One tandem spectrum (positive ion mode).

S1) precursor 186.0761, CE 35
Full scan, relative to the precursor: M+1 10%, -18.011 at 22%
strong (>30%): 138.0554 [C7H8NO2+ loss of CH4O2] 112.8963 144.0660 [C6H10NO3+ loss of C2H2O] 96.0446 [C5H6NO+ loss of C3H6O3]
medium (5-30%): 126.0550 [C6H8NO2+ loss of C2H4O2] 85.9593 108.9601
Composition C8H12NO4+; not identified further. RT 175 s.
Possible structures for C8H13NO5 [M+H-H2O]+ (probability): CC(=O)NC1C2OCC(O2)C(O)C1O, p=0.10; CC(=O)NC1=CC(O)C(CO)OC1O, p=0.06; 2-Acetamidoglucal, CC(=O)NC1=COC(CO)C(O)C1O, p=0.06; not listed, p=0.78

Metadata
Organism: Vibrio cholerae
MS platform: Thermo Fusion Orbitrap
Genotype: wild type
Strain: N16961 background
Material: bacterial cells
Method: hilic pos
This injection: sample source: Bacterial origin
Dataset: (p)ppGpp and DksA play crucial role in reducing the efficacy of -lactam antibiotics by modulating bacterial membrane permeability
